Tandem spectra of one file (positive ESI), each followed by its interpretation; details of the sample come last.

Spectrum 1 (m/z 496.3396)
small (<5%): 313.275; 258.110; 125.000 | medium (5-25%): 496.340 [precursor]; 478.330 [C24H49NO6P+ (loss of H2O)] | large (>25%): 184.074 [C5H15NO4P+]; 104.107 [C5H14NO+]
-> Level 3: LPC 16:0 | C24H50NO7P | [M+H]+. It comes off at 20.7 min.

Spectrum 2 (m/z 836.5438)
medium (5-25%): 341.305 [C21H41O3+]; 95.086 [C7H11+]; 91.054 [C7H7+]; 119.086 [C9H11+]; 109.101 [C8H13+]; 117.070 [C9H9+]; 131.086 [C10H11+]; 133.101 [C10H13+]; 107.086 [C8H11+]; 105.070 [C8H9+]; 93.070 [C7H9+]; 145.101 [C11H13+]; 184.074; 629.550 [C41H73O4+]; 385.274 [C25H37O3+]; 159.117 [C12H15+] | large (>25%): 651.535; 207.998
-> Fragments are those of a phosphatidylserine. Mass fits PS 40:6, C46H78NO10P, as [M+H]+. It comes off at 19.5 min.

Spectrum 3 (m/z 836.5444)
medium (5-25%): 341.305 [C21H41O3+]; 95.086 [C7H11+]; 91.054 [C7H7+]; 109.101 [C8H13+]; 131.086 [C10H11+]; 93.070 [C7H9+]; 117.070 [C9H9+]; 119.086 [C9H11+]; 145.101 [C11H13+]; 184.073; 105.070 [C8H9+]; 133.102 [C10H13+]; 629.549 [C41H73O4+]; 121.101 [C9H13+]; 354.300 [C21H40NO3+]; 749.498 | large (>25%): 651.535; 207.998
-> Fragments are those of a phosphatidylserine. Mass fits PS 40:6, C46H78NO10P, as [M+H]+. Only the total of carbons and double bonds is known. It comes off at 20.6 min.

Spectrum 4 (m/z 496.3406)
small (<5%): 313.275; 258.111; 125.000 | medium (5-25%): 496.340 [precursor]; 478.330 [C24H49NO6P+ (loss of H2O)] | large (>25%): 184.074 [C5H15NO4P+]; 104.107 [C5H14NO+]
-> [M+H]+ of LPC 16:0, C24H50NO7P (rule-based lipid annotation). It comes off at 19.7 min.

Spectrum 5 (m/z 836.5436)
medium (5-25%): 341.305 [C21H41O3+]; 184.073; 95.086 [C7H11+]; 91.055 [C7H7+]; 301.212; 131.086 [C10H11+]; 748.494 [C42H71NO8P+ (loss of C4H8O2)]; 749.498; 109.101 [C8H13+]; 120.966; 119.086 [C9H11+]; 93.070 [C7H9+]; 105.070 [C8H9+]; 117.070 [C9H9+]; 145.101 [C11H13+]; 629.549 [C41H73O4+] | large (>25%): 651.535; 207.998
-> Lipid: PS 40:6 (C46H78NO10P, [M+H]+). It comes off at 24.1 min.

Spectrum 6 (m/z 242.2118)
small (<5%): 109.102; 95.086; 123.117; 97.102; 224.157; 207.174; 189.164 | large (>25%): 242.212 [precursor]; 224.201 [C14H26NO+ (loss of H2O)]
-> Likely formula C14H27NO2 ([M+H]+, ion C14H28NO2+). It comes off at 19.0 min.
Chance of each structure for C14H27NO2 [M+H]+: 0.16 14-aminotetradec-9-enoic acid, NCCCCC=CCCCCCCCC(=O)O; 0.84 not listed

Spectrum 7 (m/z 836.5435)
medium (5-25%): 341.306 [C21H41O3+]; 95.086 [C7H11+]; 184.073; 109.101 [C8H13+]; 91.054 [C7H7+]; 131.086 [C10H11+]; 119.086 [C9H11+]; 105.070 [C8H9+]; 93.070 [C7H9+]; 117.070 [C9H9+]; 133.101 [C10H13+]; 145.101 [C11H13+]; 385.274 [C25H37O3+]; 107.086 [C8H11+]; 159.117 [C12H15+]; 97.101 [C7H13+] | large (>25%): 651.535; 207.998
-> [M+H]+ of PS 40:6, C46H78NO10P (rule-based lipid annotation). Only the total of carbons and double bonds is known. It comes off at 23.0 min.

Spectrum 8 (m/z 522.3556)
small (<5%): 125.000; 159.065; 340.294; 258.110; 522.354 [precursor] | medium (5-25%): 185.077; 105.111; 505.349 | large (>25%): 184.074 [C5H15NO4P+]; 104.107 [C5H14NO+]
-> LPC 18:1, C26H52NO7P, [M+H]+; lysophosphatidylcholine by its class-specific fragments. The chain is known only by its carbons and double bonds. It comes off at 19.5 min.

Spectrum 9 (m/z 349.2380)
medium (5-25%): 109.101 [C8H13+]; 121.102 [C9H13+]; 176.212; 341.705 | large (>25%): 149.023 [C8H5O3+]
-> Ion formula C21H33O4+; adduct and structure open. Likely class: Benzene and substituted derivatives. It comes off at 23.0 min.
Chance of each structure for C21H32O4 [M+H]+: 0.18 2-tridecoxycarbonylbenzoic acid, CCCCCCCCCCCCCOC(=O)c1ccccc1C(=O)O; 0.07 2-(3,10-dimethylundecan-4-yloxycarbonyl)benzoic acid, CCC(C)C(CCCCCC(C)C)OC(=O)c1ccccc1C(=O)O; 0.06 2-(2,10-dimethylundecan-4-yloxycarbonyl)benzoic acid, CC(C)CCCCCC(CC(C)C)OC(=O)c1ccccc1C(=O)O; 0.05 2-(5-methyldodecan-6-yloxycarbonyl)benzoic acid, CCCCCCC(OC(=O)c1ccccc1C(=O)O)C(C)CCCC; 0.05 2-(3-methyldodecan-4-yloxycarbonyl)benzoic acid, CCCCCCCCC(OC(=O)c1ccccc1C(=O)O)C(C)CC; 0.59 not listed

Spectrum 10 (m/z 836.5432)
medium (5-25%): 107.086 [C8H11+]; 97.101 [C7H13+]; 133.101 [C10H13+]; 121.101 [C9H13+] | large (>25%): 207.998; 95.086 [C7H11+]; 91.054 [C7H7+]; 341.306 [C21H41O3+]; 131.086 [C10H11+]; 120.966; 651.534; 93.070 [C7H9+]; 184.073; 119.086 [C9H11+]; 105.070 [C8H9+]; 145.101 [C11H13+]; 109.101 [C8H13+]; 117.070 [C9H9+]
-> Level 3: PS 40:6 | C46H78NO10P | [M+H]+. It comes off at 21.9 min.

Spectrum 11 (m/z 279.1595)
small (<5%): 123.081 [C8H11O+]; 104.113 | medium (5-25%): 261.221; 95.086 [C7H11+]; 109.101 [C8H13+]; 137.132 [C10H17+]; 261.183; 201.046; 121.102 [C9H13+]; 139.111 [C9H15O+]; 243.208; 133.102 [C10H13+]; 137.096 [C9H13O+]; 151.149 [C11H19+] | large (>25%): 149.023 [C8H5O3+]
-> Likely formula C16H22O4 ([M+H]+, ion C16H23O4+). Likely class: Benzene and substituted derivatives. It comes off at 23.4 min.
Chance of each structure for C16H22O4 [M+H]+: 0.30 Dibutyl phthalate, CCCCOC(=O)c1ccccc1C(=O)OCCCC; 0.05 Diisobutyl phthalate, CC(C)COC(=O)c1ccccc1C(=O)OCC(C)C; 0.65 not listed

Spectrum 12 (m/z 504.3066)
small (<5%): 120.966; 195.003 [C3H9NaO6P+]; 504.301 [precursor]; 145.998 [C2H6NNaO3P+]; 381.298 [C21H42NaO4+]; 164.009 [C2H8NNaO4P+]; 176.992 [C3H7NaO5P+] | medium (5-25%): 341.306 [C21H41O3+]; 443.254 [C21H41NaO6P+ (loss of C2H7NO)] | large (>25%): 461.264 [C21H43NaO7P+ (loss of C2H5N)]
-> C23H48NO7P, seen as [M+Na]+: LPE 18:0. The spectrum gives chain length, not branching or attachment site. Class: lysophosphatidylethanolamine. It comes off at 23.2 min.

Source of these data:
Organism: Mus musculus
Instrument: LTQ Orbitrap Velos Pro
Material: lung
Method: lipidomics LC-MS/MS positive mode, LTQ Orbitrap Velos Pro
Time: 2 days
Data set: Mouse lung lipidomics response to a wild type infectious clone of H7N9 Influenza virus and mutants
